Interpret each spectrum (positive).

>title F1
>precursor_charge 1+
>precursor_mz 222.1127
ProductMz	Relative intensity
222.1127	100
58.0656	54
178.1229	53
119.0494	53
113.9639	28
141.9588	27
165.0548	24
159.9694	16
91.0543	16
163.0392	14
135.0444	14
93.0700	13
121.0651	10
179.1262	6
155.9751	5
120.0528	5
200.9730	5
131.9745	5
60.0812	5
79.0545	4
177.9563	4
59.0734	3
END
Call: Ion formula C12H16NO3+; adduct and structure open. Retention 5.0 min.
Fragment ions: 222.1127: precursor; 178.1229: C11H16NO+ (loss of CO2); 165.0548: C9H9O3+ (loss of C3H7N); 163.0392: C9H7O3+ (loss of C3H9N); 135.0444: C8H7O2+ (loss of C4H9NO); 121.0651: C8H9O+ (loss of C4H7NO2); 119.0494: C8H7O+ (loss of C4H9NO2); 93.0700: C7H9+ (loss of C5H7NO3); 91.0543: C7H7+ (loss of C5H9NO3); 79.0545: C6H7+ (loss of C6H9NO3); 60.0812: C3H10N+ (loss of C9H6O3); 58.0656: C3H8N+ (loss of C9H8O3)

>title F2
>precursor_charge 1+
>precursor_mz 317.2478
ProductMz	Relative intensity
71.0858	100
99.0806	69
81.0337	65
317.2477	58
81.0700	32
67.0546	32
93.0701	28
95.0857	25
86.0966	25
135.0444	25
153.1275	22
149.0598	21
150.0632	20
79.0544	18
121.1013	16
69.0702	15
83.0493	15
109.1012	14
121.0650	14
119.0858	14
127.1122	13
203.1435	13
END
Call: The ion is best explained as C21H33O2+. Retention 5.1 min.
Fragment ions: 317.2477: precursor; 203.1435: C14H19O+ (loss of C7H14O); 153.1275: C10H17O+ (loss of C11H16O); 149.0598: C9H9O2+ (loss of C12H24); 135.0444: C8H7O2+ (loss of C13H26); 127.1122: C8H15O+ (loss of C13H18O); 121.1013: C9H13+ (loss of C12H20O2); 121.0650: C8H9O+ (loss of C13H24O); 119.0858: C9H11+ (loss of C12H22O2); 109.1012: C8H13+; 99.0806: C6H11O+; 95.0857: C7H11+; 93.0701: C7H9+; 83.0493: C5H7O+; 81.0700: C6H9+; 81.0337: C5H5O+; 79.0544: C6H7+; 71.0858: C5H11+; 69.0702: C5H9+; 67.0546: C5H7+

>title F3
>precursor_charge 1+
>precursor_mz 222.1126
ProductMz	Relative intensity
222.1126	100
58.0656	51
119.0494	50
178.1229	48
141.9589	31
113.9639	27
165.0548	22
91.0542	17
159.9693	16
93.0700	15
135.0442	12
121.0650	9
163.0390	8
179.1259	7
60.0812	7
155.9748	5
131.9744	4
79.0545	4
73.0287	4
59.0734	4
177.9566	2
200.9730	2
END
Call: Ion formula C12H16NO3+; adduct and structure open. Retention 5.2 min.
Fragment ions: 222.1126: precursor; 178.1229: C11H16NO+ (loss of CO2); 165.0548: C9H9O3+ (loss of C3H7N); 163.0390: C9H7O3+ (loss of C3H9N); 135.0442: C8H7O2+ (loss of C4H9NO); 121.0650: C8H9O+ (loss of C4H7NO2); 119.0494: C8H7O+ (loss of C4H9NO2); 93.0700: C7H9+ (loss of C5H7NO3); 91.0542: C7H7+ (loss of C5H9NO3); 79.0545: C6H7+ (loss of C6H9NO3); 73.0287: C3H5O2+ (loss of C9H11NO); 60.0812: C3H10N+ (loss of C9H6O3); 58.0656: C3H8N+ (loss of C9H8O3)

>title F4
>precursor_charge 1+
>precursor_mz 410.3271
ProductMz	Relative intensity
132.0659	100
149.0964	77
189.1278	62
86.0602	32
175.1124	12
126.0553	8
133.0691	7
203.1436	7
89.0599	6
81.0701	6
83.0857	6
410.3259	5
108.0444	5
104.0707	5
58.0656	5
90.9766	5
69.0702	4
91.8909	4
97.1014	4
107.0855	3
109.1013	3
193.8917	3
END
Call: Best ion formula, uncertain: C24H44NO4+. Retention 5.3 min.
Fragment ions: 410.3259: precursor; 203.1436: C14H19O+; 189.1278: C13H17O+; 175.1124: C12H15O+; 149.0964: C10H13O+; 132.0659: C5H10NO3+; 126.0553: C6H8NO2+; 108.0444: C6H6NO+; 104.0707: C4H10NO2+; 86.0602: C4H8NO+; 83.0857: C6H11+; 81.0701: C6H9+; 58.0656: C3H8N+

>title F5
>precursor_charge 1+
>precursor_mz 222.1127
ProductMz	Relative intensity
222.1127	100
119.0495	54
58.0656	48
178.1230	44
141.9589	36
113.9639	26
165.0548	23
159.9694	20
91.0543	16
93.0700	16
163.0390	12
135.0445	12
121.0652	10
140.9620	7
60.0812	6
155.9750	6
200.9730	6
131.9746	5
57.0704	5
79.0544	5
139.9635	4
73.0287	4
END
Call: Ion formula C12H16NO3+; adduct and structure open. Retention 5.4 min.
Fragment ions: 222.1127: precursor; 178.1230: C11H16NO+ (loss of CO2); 165.0548: C9H9O3+ (loss of C3H7N); 163.0390: C9H7O3+ (loss of C3H9N); 135.0445: C8H7O2+ (loss of C4H9NO); 121.0652: C8H9O+ (loss of C4H7NO2); 119.0495: C8H7O+ (loss of C4H9NO2); 93.0700: C7H9+ (loss of C5H7NO3); 91.0543: C7H7+ (loss of C5H9NO3); 79.0544: C6H7+ (loss of C6H9NO3); 73.0287: C3H5O2+ (loss of C9H11NO); 60.0812: C3H10N+ (loss of C9H6O3); 58.0656: C3H8N+ (loss of C9H8O3); 57.0704: C4H9+ (loss of C8H7NO3)

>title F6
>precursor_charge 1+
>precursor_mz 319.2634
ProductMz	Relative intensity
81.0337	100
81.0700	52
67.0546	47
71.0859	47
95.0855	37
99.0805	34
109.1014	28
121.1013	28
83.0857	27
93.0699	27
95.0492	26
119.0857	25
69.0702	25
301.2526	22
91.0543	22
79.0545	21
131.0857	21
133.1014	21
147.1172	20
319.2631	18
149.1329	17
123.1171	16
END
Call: Ion formula C21H35O2+; adduct and structure open. Retention 5.4 min.
Fragment ions: 319.2631: precursor; 301.2526: C21H33O+ (loss of H2O); 149.1329: C11H17+ (loss of C10H18O2); 147.1172: C11H15+ (loss of C10H20O2); 133.1014: C10H13+ (loss of C11H22O2); 131.0857: C10H11+ (loss of C11H24O2); 123.1171: C9H15+ (loss of C12H20O2); 121.1013: C9H13+ (loss of C12H22O2); 119.0857: C9H11+; 109.1014: C8H13+; 99.0805: C6H11O+; 95.0855: C7H11+; 95.0492: C6H7O+; 93.0699: C7H9+; 91.0543: C7H7+; 83.0857: C6H11+; 81.0700: C6H9+; 81.0337: C5H5O+; 79.0545: C6H7+; 71.0859: C5H11+; 69.0702: C5H9+; 67.0546: C5H7+

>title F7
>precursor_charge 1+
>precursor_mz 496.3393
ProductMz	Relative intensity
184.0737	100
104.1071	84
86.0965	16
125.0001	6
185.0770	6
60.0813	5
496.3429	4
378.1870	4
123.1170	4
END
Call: [M+H]+ of LPC 16:0, C24H50NO7P (rule-based lipid annotation). Retention 5.5 min.
Fragment ions: 496.3429: precursor; 184.0737: C5H15NO4P+; 125.0001: C2H6O4P+; 104.1071: C5H14NO+; 86.0965: C5H12N+; 60.0813: C3H10N+

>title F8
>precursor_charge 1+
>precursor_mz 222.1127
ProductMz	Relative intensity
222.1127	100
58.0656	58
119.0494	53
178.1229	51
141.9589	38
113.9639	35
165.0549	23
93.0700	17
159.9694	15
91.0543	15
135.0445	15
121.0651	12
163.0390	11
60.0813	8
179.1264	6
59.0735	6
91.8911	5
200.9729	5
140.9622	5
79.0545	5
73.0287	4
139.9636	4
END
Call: Ion formula C12H16NO3+; adduct and structure open. Retention 5.5 min.
Fragment ions: 222.1127: precursor; 178.1229: C11H16NO+ (loss of CO2); 165.0549: C9H9O3+ (loss of C3H7N); 163.0390: C9H7O3+ (loss of C3H9N); 135.0445: C8H7O2+ (loss of C4H9NO); 121.0651: C8H9O+ (loss of C4H7NO2); 119.0494: C8H7O+ (loss of C4H9NO2); 93.0700: C7H9+ (loss of C5H7NO3); 91.0543: C7H7+ (loss of C5H9NO3); 79.0545: C6H7+ (loss of C6H9NO3); 73.0287: C3H5O2+ (loss of C9H11NO); 60.0813: C3H10N+ (loss of C9H6O3); 58.0656: C3H8N+ (loss of C9H8O3)

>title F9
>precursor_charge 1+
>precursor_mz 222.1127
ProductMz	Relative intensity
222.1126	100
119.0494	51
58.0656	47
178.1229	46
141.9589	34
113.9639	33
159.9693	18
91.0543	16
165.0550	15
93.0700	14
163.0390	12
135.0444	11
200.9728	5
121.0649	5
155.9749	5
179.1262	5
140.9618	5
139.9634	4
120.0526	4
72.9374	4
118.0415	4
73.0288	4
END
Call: Ion formula C12H16NO3+; adduct and structure open. Retention 5.7 min.
Fragment ions: 222.1126: precursor; 178.1229: C11H16NO+ (loss of CO2); 165.0550: C9H9O3+ (loss of C3H7N); 163.0390: C9H7O3+ (loss of C3H9N); 135.0444: C8H7O2+ (loss of C4H9NO); 121.0649: C8H9O+ (loss of C4H7NO2); 119.0494: C8H7O+ (loss of C4H9NO2); 93.0700: C7H9+ (loss of C5H7NO3); 91.0543: C7H7+ (loss of C5H9NO3); 73.0288: C3H5O2+ (loss of C9H11NO); 58.0656: C3H8N+ (loss of C9H8O3)

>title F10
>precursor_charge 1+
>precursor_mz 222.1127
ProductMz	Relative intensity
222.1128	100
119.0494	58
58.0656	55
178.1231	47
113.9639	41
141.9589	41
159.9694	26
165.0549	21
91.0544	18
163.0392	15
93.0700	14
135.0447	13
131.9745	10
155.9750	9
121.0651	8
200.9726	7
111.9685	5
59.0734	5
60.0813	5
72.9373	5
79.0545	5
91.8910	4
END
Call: Ion formula C12H16NO3+; adduct and structure open. Retention 5.9 min.
Fragment ions: 222.1128: precursor; 178.1231: C11H16NO+ (loss of CO2); 165.0549: C9H9O3+ (loss of C3H7N); 163.0392: C9H7O3+ (loss of C3H9N); 135.0447: C8H7O2+ (loss of C4H9NO); 121.0651: C8H9O+ (loss of C4H7NO2); 119.0494: C8H7O+ (loss of C4H9NO2); 93.0700: C7H9+ (loss of C5H7NO3); 91.0544: C7H7+ (loss of C5H9NO3); 79.0545: C6H7+ (loss of C6H9NO3); 60.0813: C3H10N+ (loss of C9H6O3); 58.0656: C3H8N+ (loss of C9H8O3)

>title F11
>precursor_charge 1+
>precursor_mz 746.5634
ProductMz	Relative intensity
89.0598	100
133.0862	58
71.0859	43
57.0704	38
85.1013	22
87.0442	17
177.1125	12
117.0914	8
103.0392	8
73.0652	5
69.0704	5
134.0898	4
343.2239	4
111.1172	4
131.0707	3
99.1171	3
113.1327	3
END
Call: C37H80NO13+; most likely C37H76O13 as [M+NH4]+. No structure assigned. Retention 5.9 min.
Fragment ions: 177.1125: C8H17O4+; 133.0862: C6H13O3+; 117.0914: C6H13O2+; 103.0392: C4H7O3+; 89.0598: C4H9O2+; 87.0442: C4H7O2+; 85.1013: C6H13+; 73.0652: C4H9O+; 71.0859: C5H11+; 69.0704: C5H9+; 57.0704: C4H9+
Candidates for C37H76O13 [M+NH4]+, with the chance of each: CCCCCCCCCCCCCOCCOCCOCCOCCOCCOCCOCCOCCOCCOCCOCCOCCO (0.30); CC(C)CCCCCCCCCCOCCOCCOCCOCCOCCOCCOCCOCCOCCOCCOCCOCCO (0.06); not listed (0.64)

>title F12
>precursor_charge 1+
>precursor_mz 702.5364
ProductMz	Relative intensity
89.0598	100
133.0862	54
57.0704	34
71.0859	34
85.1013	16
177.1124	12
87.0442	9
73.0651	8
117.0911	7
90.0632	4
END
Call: C35H76NO12+; most likely C35H72O12 as [M+NH4]+. No structure assigned. Class: Organooxygen compounds. Retention 6.0 min.
Fragment ions: 177.1124: C8H17O4+; 133.0862: C6H13O3+; 117.0911: C6H13O2+; 89.0598: C4H9O2+; 87.0442: C4H7O2+; 85.1013: C6H13+; 73.0651: C4H9O+; 71.0859: C5H11+; 57.0704: C4H9+
Candidates for C35H72O12 [M+NH4]+, with the chance of each: CCCCCCCCCCCCCOCCOCCOCCOCCOCCOCCOCCOCCOCCOCCOCCO (0.30); CC(C)CCCCCCCCCCOCCOCCOCCOCCOCCOCCOCCOCCOCCOCCOCCO (0.08); not listed (0.62)

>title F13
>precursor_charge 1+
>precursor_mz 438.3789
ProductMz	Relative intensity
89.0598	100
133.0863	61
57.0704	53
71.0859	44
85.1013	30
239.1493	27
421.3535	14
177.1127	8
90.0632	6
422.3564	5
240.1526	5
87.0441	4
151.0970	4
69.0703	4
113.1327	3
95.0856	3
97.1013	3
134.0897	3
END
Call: C23H52NO6+; most likely C23H48O6 as [M+NH4]+. No structure assigned. Retention 6.1 min.
Fragment ions: 421.3535: C23H49O6+ (loss of NH3); 239.1493: C10H23O6+ (loss of C13H29N); 151.0970: C6H15O4+; 87.0441: C4H7O2+; 85.1013: C6H13+; 71.0859: C5H11+; 57.0704: C4H9+
Candidates for C23H48O6 [M+NH4]+, with the chance of each: 2-[2-[2-[2-(2-tridecoxyethoxy)ethoxy]ethoxy]ethoxy]ethanol, CCCCCCCCCCCCCOCCOCCOCCOCCOCCO (0.30); not listed (0.70)

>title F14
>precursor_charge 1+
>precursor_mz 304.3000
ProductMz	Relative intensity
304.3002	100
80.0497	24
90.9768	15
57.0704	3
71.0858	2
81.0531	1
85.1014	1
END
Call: Cetylpyridinium, CCCCCCCCCCCCCCCC[n+]1ccccc1 or a close isomer (C21H38N, [M]+). Retention 6.1 min.
Fragment ions: 304.3002: precursor; 85.1014: C6H13+; 80.0497: C5H6N+; 71.0858: C5H11+; 57.0704: C4H9+
Candidates for C21H38N [M]+, with the chance of each: Cetylpyridinium, CCCCCCCCCCCCCCCC[n+]1ccccc1 (0.93); not listed (0.07)

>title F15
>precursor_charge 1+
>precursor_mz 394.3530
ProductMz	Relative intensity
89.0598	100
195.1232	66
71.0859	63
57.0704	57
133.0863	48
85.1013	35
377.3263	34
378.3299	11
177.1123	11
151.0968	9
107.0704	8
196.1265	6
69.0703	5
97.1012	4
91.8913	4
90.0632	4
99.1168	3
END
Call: C21H48NO5+; most likely C21H44O5 as [M+NH4]+. No structure assigned. Retention 6.1 min.
Fragment ions: 377.3263: C21H45O5+ (loss of NH3); 195.1232: C8H19O5+ (loss of C13H29N); 151.0968: C6H15O4+; 107.0704: C4H11O3+; 97.1012: C7H13+; 85.1013: C6H13+; 71.0859: C5H11+; 69.0703: C5H9+; 57.0704: C4H9+
Candidates for C21H44O5 [M+NH4]+, with the chance of each: 2-[2-[2-(2-tridecoxyethoxy)ethoxy]ethoxy]ethanol, CCCCCCCCCCCCCOCCOCCOCCOCCO (0.30); 2-[2-[2-[2-(11-methyldodecoxy)ethoxy]ethoxy]ethoxy]ethanol, CC(C)CCCCCCCCCCOCCOCCOCCOCCO (0.05); not listed (0.65)

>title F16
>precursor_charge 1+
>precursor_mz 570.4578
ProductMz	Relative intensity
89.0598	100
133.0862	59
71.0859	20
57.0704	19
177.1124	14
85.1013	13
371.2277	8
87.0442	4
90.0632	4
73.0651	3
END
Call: C29H64NO9+; most likely C29H60O9 as [M+NH4]+. No structure assigned. Retention 6.2 min.
Fragment ions: 371.2277: C16H35O9+ (loss of C13H29N); 177.1124: C8H17O4+; 133.0862: C6H13O3+; 89.0598: C4H9O2+; 87.0442: C4H7O2+; 85.1013: C6H13+; 71.0859: C5H11+; 57.0704: C4H9+
Candidates for C29H60O9 [M+NH4]+, with the chance of each: CCCCCCCCCCCC(C)OCCOCCOCCOCCOCCOCCOCCOCCO (0.26); CCCCCCCCCCCCCOCCOCCOCCOCCOCCOCCOCCOCCO (0.14); CCCCCCCCCCC(CC)OCCOCCOCCOCCOCCOCCOCCOCCO (in silico) (0.04); CCCCCCC(CCCCCC)OCCOCCOCCOCCOCCOCCOCCOCCO (in silico) (0.03); not listed (0.53)

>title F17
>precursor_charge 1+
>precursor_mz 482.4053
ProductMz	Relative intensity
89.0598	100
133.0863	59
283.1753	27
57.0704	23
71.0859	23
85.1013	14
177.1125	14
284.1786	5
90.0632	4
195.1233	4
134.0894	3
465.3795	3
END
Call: C25H56NO7+; most likely C25H52O7 as [M+NH4]+. No structure assigned. Class: Organooxygen compounds. Retention 6.2 min.
Fragment ions: 283.1753: C12H27O7+ (loss of C13H29N); 195.1233: C8H19O5+; 85.1013: C6H13+; 71.0859: C5H11+; 57.0704: C4H9+
Candidates for C25H52O7 [M+NH4]+, with the chance of each: CCCCCCCCCCCCCOCCOCCOCCOCCOCCOCCO (0.30); CC(C)CCCCCCCCCCOCCOCCOCCOCCOCCOCCO (0.11); not listed (0.59)

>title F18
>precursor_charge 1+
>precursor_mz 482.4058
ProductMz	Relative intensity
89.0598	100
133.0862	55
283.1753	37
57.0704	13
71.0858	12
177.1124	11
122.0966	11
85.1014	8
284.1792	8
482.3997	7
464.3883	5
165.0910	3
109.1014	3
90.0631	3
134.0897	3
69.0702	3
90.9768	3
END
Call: C25H56NO7+; most likely C25H52O7 as [M+NH4]+. No structure assigned. Retention 6.4 min.
Fragment ions: 283.1753: C12H27O7+ (loss of C13H29N); 85.1014: C6H13+; 71.0858: C5H11+; 57.0704: C4H9+
Candidates for C25H52O7 [M+NH4]+, with the chance of each: CCCCCCCCCCCCCOCCOCCOCCOCCOCCOCCO (0.30); CC(C)CCCCCCCCCCOCCOCCOCCOCCOCCOCCO (0.11); not listed (0.59)

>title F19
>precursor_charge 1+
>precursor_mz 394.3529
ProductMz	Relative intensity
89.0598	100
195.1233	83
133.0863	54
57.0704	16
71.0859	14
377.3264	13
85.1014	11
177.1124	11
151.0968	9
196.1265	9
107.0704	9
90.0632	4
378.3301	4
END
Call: C21H48NO5+; most likely C21H44O5 as [M+NH4]+. No structure assigned. Retention 6.4 min.
Fragment ions: 377.3264: C21H45O5+ (loss of NH3); 195.1233: C8H19O5+ (loss of C13H29N); 151.0968: C6H15O4+; 107.0704: C4H11O3+; 85.1014: C6H13+; 71.0859: C5H11+; 57.0704: C4H9+
Candidates for C21H44O5 [M+NH4]+, with the chance of each: 2-[2-[2-(2-tridecoxyethoxy)ethoxy]ethoxy]ethanol, CCCCCCCCCCCCCOCCOCCOCCOCCO (0.30); 2-[2-[2-[2-(11-methyldodecoxy)ethoxy]ethoxy]ethoxy]ethanol, CC(C)CCCCCCCCCCOCCOCCOCCOCCO (0.05); not listed (0.65)

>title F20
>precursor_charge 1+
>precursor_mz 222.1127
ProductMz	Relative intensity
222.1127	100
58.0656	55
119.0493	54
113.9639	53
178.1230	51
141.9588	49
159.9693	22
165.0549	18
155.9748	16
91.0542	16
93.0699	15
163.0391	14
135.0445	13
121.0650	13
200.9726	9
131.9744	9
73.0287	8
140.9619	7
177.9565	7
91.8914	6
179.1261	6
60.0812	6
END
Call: Ion formula C12H16NO3+; adduct and structure open. Retention 6.5 min.
Fragment ions: 222.1127: precursor; 178.1230: C11H16NO+ (loss of CO2); 165.0549: C9H9O3+ (loss of C3H7N); 163.0391: C9H7O3+ (loss of C3H9N); 135.0445: C8H7O2+ (loss of C4H9NO); 121.0650: C8H9O+ (loss of C4H7NO2); 119.0493: C8H7O+ (loss of C4H9NO2); 93.0699: C7H9+ (loss of C5H7NO3); 91.0542: C7H7+ (loss of C5H9NO3); 73.0287: C3H5O2+ (loss of C9H11NO); 60.0812: C3H10N+ (loss of C9H6O3); 58.0656: C3H8N+ (loss of C9H8O3)

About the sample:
Sample origin: Homo sapiens
Instrument: Q Exactive
Study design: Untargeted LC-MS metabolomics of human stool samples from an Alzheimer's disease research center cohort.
This injection: material: stool
Project: U19 Stanford ADRC Samples
Accession: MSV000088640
